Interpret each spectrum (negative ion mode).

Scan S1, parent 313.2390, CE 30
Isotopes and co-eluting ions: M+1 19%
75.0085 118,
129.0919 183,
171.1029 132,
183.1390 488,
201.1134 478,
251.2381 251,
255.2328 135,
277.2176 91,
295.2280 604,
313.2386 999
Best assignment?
Composition C18H33O4-; not identified further. Class: Fatty Acyls. Estimated probability 1.00. Retention time: 2.8 min.
Peak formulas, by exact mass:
  m/z 75.0085 C2H3O3-
  m/z 129.0919 C7H13O2-
  m/z 171.1029 C9H15O3-
  m/z 183.1390 C11H19O2-
  m/z 201.1134 C10H17O4-
  m/z 251.2381 C17H31O-
  m/z 255.2328 C16H31O2-
  m/z 277.2176 C18H29O2-
  m/z 295.2280 C18H31O3-
  m/z 313.2386 C18H33O4- precursor

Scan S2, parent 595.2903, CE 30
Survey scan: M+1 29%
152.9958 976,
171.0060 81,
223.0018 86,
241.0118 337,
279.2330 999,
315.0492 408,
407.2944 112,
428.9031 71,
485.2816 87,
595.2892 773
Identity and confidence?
Fragments are those of a lysophosphatidylinositol. Mass fits LPI 18:2, C27H49O12P, as [M-H]-. Retention time: 2.8 min.
Peak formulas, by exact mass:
  m/z 152.9958 C3H6O5P-
  m/z 171.0060 C3H8O6P-
  m/z 223.0018 C6H8O7P-
  m/z 241.0118 C6H10O8P-
  m/z 279.2330 C18H31O2-
  m/z 407.2944 C21H44O5P-
  m/z 595.2892 C27H48O12P- precursor

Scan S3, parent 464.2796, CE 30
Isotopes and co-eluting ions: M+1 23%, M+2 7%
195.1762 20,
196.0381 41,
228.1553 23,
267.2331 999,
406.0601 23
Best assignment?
Level 3: LPE 17:1 | C22H44NO7P | [M-H]-. Retention time: 2.8 min.
Peak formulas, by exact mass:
  m/z 196.0381 C5H11NO5P-
  m/z 267.2331 C17H31O2-

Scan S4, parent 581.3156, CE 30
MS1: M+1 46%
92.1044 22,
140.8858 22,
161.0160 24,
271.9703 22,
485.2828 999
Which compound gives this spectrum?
Unknown. Retention time: 2.8 min.

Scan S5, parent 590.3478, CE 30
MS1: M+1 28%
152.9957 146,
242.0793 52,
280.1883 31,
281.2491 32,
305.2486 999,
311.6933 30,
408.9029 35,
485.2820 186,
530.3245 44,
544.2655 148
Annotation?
LPC 20:3, C28H52NO7P, [M+HCOO]-; lysophosphatidylcholine by its class-specific fragments. Retention time: 2.8 min.
Peak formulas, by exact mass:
  m/z 152.9957 C3H6O5P-
  m/z 242.0793 C7H17NO6P-
  m/z 305.2486 C20H33O2-
  m/z 530.3245 C27H49NO7P-

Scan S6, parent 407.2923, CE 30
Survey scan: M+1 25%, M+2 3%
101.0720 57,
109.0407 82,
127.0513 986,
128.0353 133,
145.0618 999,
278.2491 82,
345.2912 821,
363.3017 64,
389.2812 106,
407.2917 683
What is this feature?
Composition C23H39N2O4-; not identified further. Class: Carboxylic acids and derivatives. Estimated probability 1.00. Retention time: 2.8 min.
Peak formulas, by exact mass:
  m/z 101.0720 C4H9N2O-
  m/z 109.0407 C5H5N2O-
  m/z 127.0513 C5H7N2O2-
  m/z 128.0353 C5H6NO3-
  m/z 145.0618 C5H9N2O3-
  m/z 278.2491 C18H32NO-
  m/z 345.2912 C22H37N2O-
  m/z 363.3017 C22H39N2O2-
  m/z 389.2812 C23H37N2O3-
  m/z 407.2917 C23H39N2O4- precursor

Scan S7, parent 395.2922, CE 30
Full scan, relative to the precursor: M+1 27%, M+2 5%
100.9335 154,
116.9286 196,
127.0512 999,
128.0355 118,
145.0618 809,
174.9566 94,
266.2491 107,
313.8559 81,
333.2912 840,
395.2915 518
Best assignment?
Ion C22H39N2O4-, likely [M-H]- of C22H40N2O4; structure open. Class: Carboxylic acids and derivatives. Estimated probability 0.92. Retention time: 2.9 min.
Peak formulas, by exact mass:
  m/z 127.0512 C5H7N2O2-
  m/z 128.0355 C5H6NO3-
  m/z 145.0618 C5H9N2O3-
  m/z 266.2491 C17H32NO-
  m/z 333.2912 C21H37N2O-
  m/z 395.2915 C22H39N2O4- precursor

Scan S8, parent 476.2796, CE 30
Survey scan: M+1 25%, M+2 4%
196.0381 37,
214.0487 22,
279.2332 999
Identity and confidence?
Ion C23H43NO7P-, likely [M-H]- of C23H44NO7P; structure open. Class: Glycerophospholipids. Estimated probability 1.00. Retention time: 2.9 min.
Peak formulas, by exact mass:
  m/z 279.2332 C18H31O2-

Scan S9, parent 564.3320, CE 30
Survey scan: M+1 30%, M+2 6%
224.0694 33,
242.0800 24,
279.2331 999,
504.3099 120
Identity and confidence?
Ion C27H51NO9P-, likely [M+HCOO]- of C26H50NO7P; structure open. Class: Glycerophospholipids. Estimated probability 1.00. Retention time: 2.9 min.
Peak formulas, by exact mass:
  m/z 279.2331 C18H31O2-
  m/z 504.3099 C25H47NO7P-

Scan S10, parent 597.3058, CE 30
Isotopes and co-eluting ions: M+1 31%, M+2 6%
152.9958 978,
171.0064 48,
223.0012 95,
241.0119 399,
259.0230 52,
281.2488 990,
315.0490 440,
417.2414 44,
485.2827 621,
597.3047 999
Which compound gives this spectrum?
Level 3: LPI 18:1 | C27H51O12P | [M-H]-. Double-bond position and branching are not determined. Retention time: 2.9 min.
Peak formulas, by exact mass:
  m/z 152.9958 C3H6O5P-
  m/z 171.0064 C3H8O6P-
  m/z 223.0012 C6H8O7P-
  m/z 241.0119 C6H10O8P-
  m/z 259.0230 C6H12O9P-
  m/z 281.2488 C18H33O2-
  m/z 417.2414 C21H38O6P-
  m/z 597.3047 C27H50O12P- precursor

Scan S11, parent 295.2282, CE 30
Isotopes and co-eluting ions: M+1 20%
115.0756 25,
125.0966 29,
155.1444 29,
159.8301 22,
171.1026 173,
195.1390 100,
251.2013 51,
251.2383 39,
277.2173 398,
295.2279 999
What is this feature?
Composition C18H31O3-; not identified further. Class: Fatty Acyls. Estimated probability 1.00. Retention time: 2.9 min.
Peak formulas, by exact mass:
  m/z 115.0756 C6H11O2-
  m/z 125.0966 C8H13O-
  m/z 155.1444 C10H19O-
  m/z 171.1026 C9H15O3-
  m/z 195.1390 C12H19O2-
  m/z 251.2013 C16H27O2-
  m/z 251.2383 C17H31O-
  m/z 277.2173 C18H29O2-
  m/z 295.2279 C18H31O3- precursor

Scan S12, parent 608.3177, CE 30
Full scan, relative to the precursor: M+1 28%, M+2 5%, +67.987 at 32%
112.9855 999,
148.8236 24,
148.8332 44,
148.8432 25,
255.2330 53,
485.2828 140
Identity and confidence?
Composition C26H52NNaO11P-; not identified further. This ion alone may not settle the call. Estimated probability 0.95. Retention time: 2.9 min.
Peak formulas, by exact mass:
  m/z 112.9855 C2H2NaO4-
  m/z 255.2330 C16H31O2-

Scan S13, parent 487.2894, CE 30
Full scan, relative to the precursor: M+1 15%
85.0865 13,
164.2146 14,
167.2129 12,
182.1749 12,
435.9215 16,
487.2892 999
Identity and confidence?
Not annotated. Retention time: 2.9 min.

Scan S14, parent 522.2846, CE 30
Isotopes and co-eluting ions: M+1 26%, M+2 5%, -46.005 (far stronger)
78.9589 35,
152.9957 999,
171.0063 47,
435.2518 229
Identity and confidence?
Composition C24H45NO9P-; not identified further. Estimated probability 1.00. Retention time: 2.9 min.
Peak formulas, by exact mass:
  m/z 152.9957 C3H6O5P-
  m/z 171.0063 C3H8O6P-
  m/z 435.2518 C21H40O7P-

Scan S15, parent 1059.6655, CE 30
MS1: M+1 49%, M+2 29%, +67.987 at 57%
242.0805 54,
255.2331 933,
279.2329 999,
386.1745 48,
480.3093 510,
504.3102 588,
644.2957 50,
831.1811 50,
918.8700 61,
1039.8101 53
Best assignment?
Unassigned. Retention time: 2.9 min.

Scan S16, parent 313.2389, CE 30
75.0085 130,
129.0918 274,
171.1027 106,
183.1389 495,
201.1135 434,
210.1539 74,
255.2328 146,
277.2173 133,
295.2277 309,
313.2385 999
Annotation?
Composition C18H33O4-; not identified further. Class: Fatty Acyls. Estimated probability 1.00. Retention time: 2.9 min.
Peak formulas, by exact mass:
  m/z 75.0085 C2H3O3-
  m/z 129.0918 C7H13O2-
  m/z 171.1027 C9H15O3-
  m/z 183.1389 C11H19O2-
  m/z 201.1135 C10H17O4-
  m/z 255.2328 C16H31O2-
  m/z 277.2173 C18H29O2-
  m/z 295.2277 C18H31O3-
  m/z 313.2385 C18H33O4- precursor

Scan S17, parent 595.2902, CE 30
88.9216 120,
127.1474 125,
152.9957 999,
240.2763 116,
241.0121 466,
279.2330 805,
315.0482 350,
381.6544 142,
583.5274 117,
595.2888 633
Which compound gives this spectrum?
[M-H]- of LPI 18:2, C27H49O12P (rule-based lipid annotation). Retention time: 3.0 min.
Peak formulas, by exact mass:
  m/z 152.9957 C3H6O5P-
  m/z 241.0121 C6H10O8P-
  m/z 279.2330 C18H31O2-
  m/z 315.0482 C9H16O10P-
  m/z 595.2888 C27H48O12P- precursor

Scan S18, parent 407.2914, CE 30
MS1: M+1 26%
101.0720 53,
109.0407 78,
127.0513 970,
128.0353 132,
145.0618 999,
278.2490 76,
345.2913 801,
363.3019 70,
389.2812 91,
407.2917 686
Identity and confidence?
Composition C23H39N2O4-; not identified further. Class: Carboxylic acids and derivatives. Estimated probability 1.00. Retention time: 3.0 min.
Peak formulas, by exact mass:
  m/z 101.0720 C4H9N2O-
  m/z 109.0407 C5H5N2O-
  m/z 127.0513 C5H7N2O2-
  m/z 128.0353 C5H6NO3-
  m/z 145.0618 C5H9N2O3-
  m/z 278.2490 C18H32NO-
  m/z 345.2913 C22H37N2O-
  m/z 363.3019 C22H39N2O2-
  m/z 389.2812 C23H37N2O3-
  m/z 407.2917 C23H39N2O4- precursor

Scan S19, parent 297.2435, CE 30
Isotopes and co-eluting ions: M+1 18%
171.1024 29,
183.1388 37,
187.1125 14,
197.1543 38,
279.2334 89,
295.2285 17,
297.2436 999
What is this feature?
Composition C18H33O3-; not identified further. Class: Fatty Acyls. Estimated probability 1.00. Retention time: 3.0 min.
Peak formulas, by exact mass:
  m/z 171.1024 C9H15O3-
  m/z 183.1388 C11H19O2-
  m/z 197.1543 C12H21O2-
  m/z 279.2334 C18H31O2-
  m/z 297.2436 C18H33O3- precursor

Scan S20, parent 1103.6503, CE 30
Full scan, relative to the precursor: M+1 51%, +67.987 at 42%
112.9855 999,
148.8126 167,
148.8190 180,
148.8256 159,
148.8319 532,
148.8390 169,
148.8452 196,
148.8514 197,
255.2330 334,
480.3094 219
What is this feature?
Unknown. Retention time: 3.0 min.

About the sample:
Source: Helicoverpa armigera
Acquired on: Thermo Fusion Tribrid Orbitrap
Material: whole larvae
Medium: artificial diet
Time: late response (48 h)
Method: negative mode
Treatment: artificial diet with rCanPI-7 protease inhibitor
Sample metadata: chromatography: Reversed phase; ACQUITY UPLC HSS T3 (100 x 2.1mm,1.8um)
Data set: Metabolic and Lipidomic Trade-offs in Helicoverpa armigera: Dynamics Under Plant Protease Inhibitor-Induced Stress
